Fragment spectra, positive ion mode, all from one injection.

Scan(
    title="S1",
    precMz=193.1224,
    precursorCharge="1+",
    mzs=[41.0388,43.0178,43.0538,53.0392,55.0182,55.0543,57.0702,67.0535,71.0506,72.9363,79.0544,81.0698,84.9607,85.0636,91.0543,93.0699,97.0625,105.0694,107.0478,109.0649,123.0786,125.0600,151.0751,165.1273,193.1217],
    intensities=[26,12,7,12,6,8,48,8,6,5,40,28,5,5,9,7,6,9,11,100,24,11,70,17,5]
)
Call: Composition C12H17O2+; not identified further.
Peaks:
  m/z 193.1217 C12H17O2+ (precursor)
  m/z 165.1273 C11H17O+
  m/z 151.0751 C9H11O2+
  m/z 125.0600 C7H9O2+
  m/z 109.0649 C7H9O+
  m/z 105.0694 C8H9+
  m/z 93.0699 C7H9+
  m/z 91.0543 C7H7+
  m/z 81.0698 C6H9+
  m/z 79.0544 C6H7+
  m/z 67.0535 C5H7+
  m/z 57.0702 C4H9+
  m/z 55.0543 C4H7+
  m/z 55.0182 C3H3O+
  m/z 53.0392 C4H5+
  m/z 43.0538 C3H7+
  m/z 43.0178 C2H3O+
  m/z 41.0388 C3H5+

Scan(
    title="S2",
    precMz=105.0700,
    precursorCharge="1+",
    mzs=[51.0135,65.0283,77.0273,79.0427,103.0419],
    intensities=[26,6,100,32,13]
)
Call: Unknown.

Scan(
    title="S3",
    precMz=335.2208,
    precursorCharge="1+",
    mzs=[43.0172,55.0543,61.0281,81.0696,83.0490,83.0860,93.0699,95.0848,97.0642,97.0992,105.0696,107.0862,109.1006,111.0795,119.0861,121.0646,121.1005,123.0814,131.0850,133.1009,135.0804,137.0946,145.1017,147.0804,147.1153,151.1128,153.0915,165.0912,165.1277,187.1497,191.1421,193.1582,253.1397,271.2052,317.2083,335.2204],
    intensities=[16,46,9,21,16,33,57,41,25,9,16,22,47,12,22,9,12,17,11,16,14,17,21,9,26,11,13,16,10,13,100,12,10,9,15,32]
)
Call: Composition C20H31O4+; not identified further.
Peaks:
  m/z 335.2204 C20H31O4+ (precursor)
  m/z 271.2052 C19H27O+
  m/z 193.1582 C13H21O+
  m/z 191.1421 C13H19O+
  m/z 165.1277 C11H17O+
  m/z 165.0912 C10H13O2+
  m/z 153.0915 C9H13O2+
  m/z 147.0804 C10H11O+
  m/z 145.1017 C11H13+
  m/z 135.0804 C9H11O+
  m/z 133.1009 C10H13+
  m/z 131.0850 C10H11+
  m/z 121.1005 C9H13+
  m/z 121.0646 C8H9O+
  m/z 119.0861 C9H11+
  m/z 111.0795 C7H11O+
  m/z 109.1006 C8H13+
  m/z 107.0862 C8H11+
  m/z 105.0696 C8H9+
  m/z 97.0642 C6H9O+
  m/z 95.0848 C7H11+
  m/z 93.0699 C7H9+
  m/z 83.0860 C6H11+
  m/z 83.0490 C5H7O+
  m/z 81.0696 C6H9+
  m/z 61.0281 C2H5O2+
  m/z 55.0543 C4H7+
  m/z 43.0172 C2H3O+

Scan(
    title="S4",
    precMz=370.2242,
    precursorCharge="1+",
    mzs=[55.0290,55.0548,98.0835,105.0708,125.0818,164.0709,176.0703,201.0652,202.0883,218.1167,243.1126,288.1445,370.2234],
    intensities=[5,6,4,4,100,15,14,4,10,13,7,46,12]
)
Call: [M+H]+, C20H27N5O2, O=C1CCc2cc(OCCCCc3nnnn3C3CCCCC3)ccc2N1, Cilostazol [level 2]. Belongs to Quinolines and derivatives.
Peaks:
  m/z 370.2234 C20H28N5O2+ (precursor)
  m/z 288.1445 C14H18N5O2+ from *n1nnnc1CCCCOc1ccc2c(c1)CCC(=O)N2
  m/z 243.1126 C14H15N2O2+
  m/z 218.1167 C13H16NO2+ from *CCCCOc1ccc2c(c1)CCC(=O)N2
  m/z 201.0652 C11H9N2O2+
  m/z 176.0703 C10H10NO2+ from *COc1ccc2c(c1)CCC(=O)N2
  m/z 164.0709 C9H10NO2+ from *Oc1ccc2c(c1)CCC(=O)N2
  m/z 125.0818 C5H9N4+
  m/z 55.0548 C4H7+
  m/z 55.0290 C2H3N2+

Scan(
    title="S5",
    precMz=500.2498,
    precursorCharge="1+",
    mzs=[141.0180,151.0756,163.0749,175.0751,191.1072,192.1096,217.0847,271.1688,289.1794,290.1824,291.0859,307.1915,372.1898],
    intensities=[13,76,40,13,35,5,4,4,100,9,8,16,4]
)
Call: Likely formula C24H34O10 ([M+NH4]+, ion C24H38NO10+).
Peaks:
  m/z 307.1915 C21H25NO+•
  m/z 289.1794 C18H25O3+
  m/z 271.1688 C18H23O2+
  m/z 217.0847 C13H13O3+
  m/z 191.1072 C12H15O2+
  m/z 175.0751 C11H11O2+
  m/z 163.0749 C10H11O2+
  m/z 151.0756 C9H11O2+
  m/z 141.0180 C6H5O4+

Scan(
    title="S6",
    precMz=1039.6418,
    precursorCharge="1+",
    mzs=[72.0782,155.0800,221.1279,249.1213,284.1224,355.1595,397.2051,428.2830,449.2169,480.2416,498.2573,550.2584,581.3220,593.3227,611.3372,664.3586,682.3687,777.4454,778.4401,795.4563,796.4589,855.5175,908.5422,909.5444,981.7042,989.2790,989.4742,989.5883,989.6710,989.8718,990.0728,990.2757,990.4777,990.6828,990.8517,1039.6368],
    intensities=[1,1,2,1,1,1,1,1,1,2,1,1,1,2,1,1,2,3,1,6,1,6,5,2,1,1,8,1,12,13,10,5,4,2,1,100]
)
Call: No annotation.

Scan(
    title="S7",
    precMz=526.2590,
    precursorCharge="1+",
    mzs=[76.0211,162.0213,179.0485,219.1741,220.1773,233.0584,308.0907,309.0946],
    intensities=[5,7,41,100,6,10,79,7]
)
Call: Likely formula C25H39N3O7S ([M+H]+, ion C25H40N3O7S+). Class: Carboxylic acids and derivatives.
Chance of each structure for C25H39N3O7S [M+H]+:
  CC(C)(C)c1cc(CSCC(NC(=O)CCC(N)C(=O)O)C(=O)NCC(=O)O)cc(C(C)(C)C)c1O 0.30
  not listed 0.70
Peaks:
  m/z 308.0907 C10H18N3O6S+
  m/z 219.1741 C15H23O+
  m/z 162.0213 C5H8NO3S+
  m/z 76.0211 C2H6NS+

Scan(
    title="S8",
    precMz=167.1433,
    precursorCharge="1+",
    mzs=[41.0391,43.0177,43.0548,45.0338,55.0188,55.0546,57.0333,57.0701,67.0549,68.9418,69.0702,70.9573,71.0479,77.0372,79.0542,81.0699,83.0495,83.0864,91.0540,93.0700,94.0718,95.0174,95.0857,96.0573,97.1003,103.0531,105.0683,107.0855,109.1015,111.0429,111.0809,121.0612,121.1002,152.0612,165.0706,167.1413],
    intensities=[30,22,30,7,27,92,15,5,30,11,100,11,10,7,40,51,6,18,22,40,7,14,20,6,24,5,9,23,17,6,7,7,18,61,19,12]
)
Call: Composition C11H19O+; not identified further.
Peaks:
  m/z 167.1413 C11H19O+ (precursor)
  m/z 121.1002 C9H13+
  m/z 111.0809 C7H11O+
  m/z 109.1015 C8H13+
  m/z 107.0855 C8H11+
  m/z 97.1003 C7H13+
  m/z 95.0857 C7H11+
  m/z 93.0700 C7H9+
  m/z 91.0540 C7H7+
  m/z 83.0495 C5H7O+
  m/z 81.0699 C6H9+
  m/z 79.0542 C6H7+
  m/z 69.0702 C5H9+
  m/z 67.0549 C5H7+
  m/z 57.0701 C4H9+
  m/z 57.0333 C3H5O+
  m/z 55.0546 C4H7+
  m/z 45.0338 C2H5O+
  m/z 43.0548 C3H7+
  m/z 43.0177 C2H3O+
  m/z 41.0391 C3H5+

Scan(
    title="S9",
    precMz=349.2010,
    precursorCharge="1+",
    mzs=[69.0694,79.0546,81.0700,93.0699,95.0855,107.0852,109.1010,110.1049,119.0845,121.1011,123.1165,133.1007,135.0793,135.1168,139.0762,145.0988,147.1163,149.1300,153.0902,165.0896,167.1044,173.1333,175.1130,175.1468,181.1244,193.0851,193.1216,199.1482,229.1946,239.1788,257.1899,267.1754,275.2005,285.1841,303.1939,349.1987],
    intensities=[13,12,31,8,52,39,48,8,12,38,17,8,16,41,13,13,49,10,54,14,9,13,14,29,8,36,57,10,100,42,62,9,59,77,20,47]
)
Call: Composition C20H29O5+; not identified further.
Peaks:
  m/z 349.1987 C20H29O5+ (precursor)
  m/z 303.1939 C19H27O3+
  m/z 285.1841 C19H25O2+
  m/z 275.2005 C18H27O2+
  m/z 257.1899 C18H25O+
  m/z 239.1788 C18H23+
  m/z 229.1946 C17H25+
  m/z 199.1482 C15H19+
  m/z 193.1216 C12H17O2+
  m/z 193.0851 C11H13O3+
  m/z 153.0902 C9H13O2+
  m/z 147.1163 C11H15+
  m/z 135.1168 C10H15+
  m/z 135.0793 C9H11O+
  m/z 133.1007 C10H13+
  m/z 123.1165 C9H15+
  m/z 121.1011 C9H13+
  m/z 119.0845 C9H11+
  m/z 109.1010 C8H13+
  m/z 107.0852 C8H11+
  m/z 95.0855 C7H11+
  m/z 93.0699 C7H9+
  m/z 81.0700 C6H9+
  m/z 79.0546 C6H7+
  m/z 69.0694 C5H9+

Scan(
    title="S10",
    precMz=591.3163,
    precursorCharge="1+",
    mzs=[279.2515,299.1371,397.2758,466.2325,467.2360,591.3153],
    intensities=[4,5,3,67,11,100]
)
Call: Unknown.

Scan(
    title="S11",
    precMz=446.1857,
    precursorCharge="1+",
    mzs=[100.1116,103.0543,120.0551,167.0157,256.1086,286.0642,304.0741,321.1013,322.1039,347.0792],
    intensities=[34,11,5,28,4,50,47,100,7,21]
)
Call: Likely formula C21H27N5O4S ([M+H]+, ion C21H28N5O4S+). Class: Benzene and substituted derivatives.
Peaks:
  m/z 347.0792 C15H15N4O4S+
  m/z 321.1013 C14H17N4O3S+
  m/z 304.0741 C14H14N3O3S+
  m/z 286.0642 C14H12N3O2S+
  m/z 256.1086 C14H14N3O2+
  m/z 167.0157 C8H7O2S+
  m/z 120.0551 C6H6N3+
  m/z 103.0543 C8H7+
  m/z 100.1116 C6H14N+

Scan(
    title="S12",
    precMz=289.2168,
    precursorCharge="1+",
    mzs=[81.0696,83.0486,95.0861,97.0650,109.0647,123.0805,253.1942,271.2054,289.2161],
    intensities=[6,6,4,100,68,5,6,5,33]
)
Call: Putatively Testosterone (C19H28O2, [M+H]+): CC12CCC(=O)C=C1CCC1C2CCC2(C)C(O)CCC12. (Steroids and steroid derivatives).
Peaks:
  m/z 289.2161 C19H29O2+ (precursor)
  m/z 271.2054 C19H27O+
  m/z 253.1942 C19H25+
  m/z 123.0805 C8H11O+
  m/z 109.0647 C7H9O+
  m/z 97.0650 C6H9O+
  m/z 95.0861 C7H11+
  m/z 83.0486 C5H7O+
  m/z 81.0696 C6H9+

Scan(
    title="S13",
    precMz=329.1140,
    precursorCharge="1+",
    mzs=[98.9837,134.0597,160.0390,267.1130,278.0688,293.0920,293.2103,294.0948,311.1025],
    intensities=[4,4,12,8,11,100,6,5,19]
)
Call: Likely formula C17H16N2O5 ([M+H]+, ion C17H17N2O5+).
Peaks:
  m/z 311.1025 C17H15N2O4+
  m/z 293.0920 C17H13N2O3+
  m/z 278.0688 C16H10N2O3+•
  m/z 267.1130 C16H15N2O2+
  m/z 160.0390 C9H6NO2+
  m/z 134.0597 C8H8NO+

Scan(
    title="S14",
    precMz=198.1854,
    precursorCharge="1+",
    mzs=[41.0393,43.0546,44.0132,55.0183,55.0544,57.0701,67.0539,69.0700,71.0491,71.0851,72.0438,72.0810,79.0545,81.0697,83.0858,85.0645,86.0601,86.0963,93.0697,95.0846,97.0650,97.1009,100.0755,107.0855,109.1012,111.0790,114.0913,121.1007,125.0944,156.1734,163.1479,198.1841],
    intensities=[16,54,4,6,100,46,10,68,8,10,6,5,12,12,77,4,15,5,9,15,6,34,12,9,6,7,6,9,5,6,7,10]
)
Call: Neutral formula C12H23NO ([M+H]+); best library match Azacyclotridecan-2-one, SMILES O=C1CCCCCCCCCCCN1.
Peaks:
  m/z 198.1841 C12H24NO+ (precursor)
  m/z 121.1007 C9H13+
  m/z 114.0913 C6H12NO+
  m/z 107.0855 C8H11+
  m/z 100.0755 C5H10NO+
  m/z 97.1009 C7H13+
  m/z 97.0650 C6H9O+
  m/z 95.0846 C7H11+
  m/z 93.0697 C7H9+
  m/z 86.0601 C4H8NO+
  m/z 83.0858 C6H11+
  m/z 81.0697 C6H9+
  m/z 79.0545 C6H7+
  m/z 72.0810 C4H10N+
  m/z 72.0438 C3H6NO+
  m/z 71.0851 C5H11+
  m/z 69.0700 C5H9+
  m/z 67.0539 C5H7+
  m/z 57.0701 C4H9+
  m/z 55.0544 C4H7+
  m/z 55.0183 C3H3O+
  m/z 44.0132 CH2NO+
  m/z 43.0546 C3H7+
  m/z 41.0393 C3H5+

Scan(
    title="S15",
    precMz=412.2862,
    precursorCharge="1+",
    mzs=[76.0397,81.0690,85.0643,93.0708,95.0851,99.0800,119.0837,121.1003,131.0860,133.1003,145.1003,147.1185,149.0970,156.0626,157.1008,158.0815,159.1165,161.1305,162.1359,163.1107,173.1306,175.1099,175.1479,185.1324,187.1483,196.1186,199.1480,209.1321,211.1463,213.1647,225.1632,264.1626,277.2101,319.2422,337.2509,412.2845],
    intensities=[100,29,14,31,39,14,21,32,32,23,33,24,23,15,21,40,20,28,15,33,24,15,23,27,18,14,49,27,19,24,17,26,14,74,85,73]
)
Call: Level 3: related to the [M+H-2H2O]+ ion of Glycoursodeoxycholic acid, CC(CCC(=O)NCC(=O)O)C1CCC2C3C(O)CC4CC(O)CCC4(C)C3CCC12C, with -H2 (-2.0157 Da). Ion formula C26H38NO3+. The link is tentative.
Peaks:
  m/z 412.2845 C26H38NO3+ (precursor)
  m/z 337.2509 C24H33O+
  m/z 319.2422 C24H31+
  m/z 225.1632 C17H21+
  m/z 209.1321 C16H17+
  m/z 199.1480 C15H19+
  m/z 187.1483 C14H19+
  m/z 185.1324 C14H17+
  m/z 175.1479 C13H19+
  m/z 163.1107 C11H15O+
  m/z 159.1165 C12H15+
  m/z 158.0815 C7H12NO3+
  m/z 157.1008 C12H13+
  m/z 145.1003 C11H13+
  m/z 133.1003 C10H13+
  m/z 131.0860 C10H11+
  m/z 121.1003 C9H13+
  m/z 95.0851 C7H11+
  m/z 85.0643 C5H9O+
  m/z 81.0690 C6H9+
  m/z 76.0397 C2H6NO2+

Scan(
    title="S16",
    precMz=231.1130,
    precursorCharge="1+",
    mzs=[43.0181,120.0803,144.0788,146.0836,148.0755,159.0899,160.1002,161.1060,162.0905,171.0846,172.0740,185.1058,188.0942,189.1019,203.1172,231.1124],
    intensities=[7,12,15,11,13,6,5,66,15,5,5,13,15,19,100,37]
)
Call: Likely formula C13H14N2O2 ([M+H]+, ion C13H15N2O2+).
Peaks:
  m/z 231.1124 C13H15N2O2+ (precursor)
  m/z 203.1172 C12H15N2O+
  m/z 189.1019 C11H13N2O+
  m/z 188.0942 C11H12N2O+•
  m/z 162.0905 C10H12NO+
  m/z 148.0755 C9H10NO+
  m/z 146.0836 C9H10N2+•
  m/z 120.0803 C8H10N+
  m/z 43.0181 C2H3O+

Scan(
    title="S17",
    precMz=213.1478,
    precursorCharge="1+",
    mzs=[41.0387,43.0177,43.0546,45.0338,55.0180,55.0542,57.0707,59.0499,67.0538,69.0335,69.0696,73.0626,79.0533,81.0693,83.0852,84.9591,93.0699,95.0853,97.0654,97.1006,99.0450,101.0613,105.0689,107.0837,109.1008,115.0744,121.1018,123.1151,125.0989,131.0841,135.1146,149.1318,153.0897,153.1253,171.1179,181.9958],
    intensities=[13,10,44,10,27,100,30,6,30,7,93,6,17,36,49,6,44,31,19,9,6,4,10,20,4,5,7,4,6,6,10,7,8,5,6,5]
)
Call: Composition C12H21O3+; not identified further.
Peaks:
  m/z 149.1318 C11H17+
  m/z 121.1018 C9H13+
  m/z 115.0744 C6H11O2+
  m/z 109.1008 C8H13+
  m/z 105.0689 C8H9+
  m/z 97.1006 C7H13+
  m/z 97.0654 C6H9O+
  m/z 95.0853 C7H11+
  m/z 93.0699 C7H9+
  m/z 83.0852 C6H11+
  m/z 81.0693 C6H9+
  m/z 79.0533 C6H7+
  m/z 69.0696 C5H9+
  m/z 69.0335 C4H5O+
  m/z 67.0538 C5H7+
  m/z 59.0499 C3H7O+
  m/z 57.0707 C4H9+
  m/z 55.0542 C4H7+
  m/z 55.0180 C3H3O+
  m/z 45.0338 C2H5O+
  m/z 43.0546 C3H7+
  m/z 43.0177 C2H3O+
  m/z 41.0387 C3H5+

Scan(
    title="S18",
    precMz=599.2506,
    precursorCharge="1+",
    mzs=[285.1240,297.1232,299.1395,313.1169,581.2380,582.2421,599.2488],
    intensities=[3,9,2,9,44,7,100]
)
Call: Likely formula C33H34N4O7 ([M+H]+, ion C33H35N4O7+). Class: Tetrapyrroles and derivatives.
Peaks:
  m/z 599.2488 C33H35N4O7+ (precursor)
  m/z 581.2380 C33H33N4O6+
  m/z 313.1169 C17H17N2O4+
  m/z 299.1395 C17H19N2O3+
  m/z 297.1232 C17H17N2O3+
  m/z 285.1240 C16H17N2O3+

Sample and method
Source: Homo sapiens
Acquired on: 6545 Q-TOF LC/MS
This injection: dose: 40 uL injection
Title: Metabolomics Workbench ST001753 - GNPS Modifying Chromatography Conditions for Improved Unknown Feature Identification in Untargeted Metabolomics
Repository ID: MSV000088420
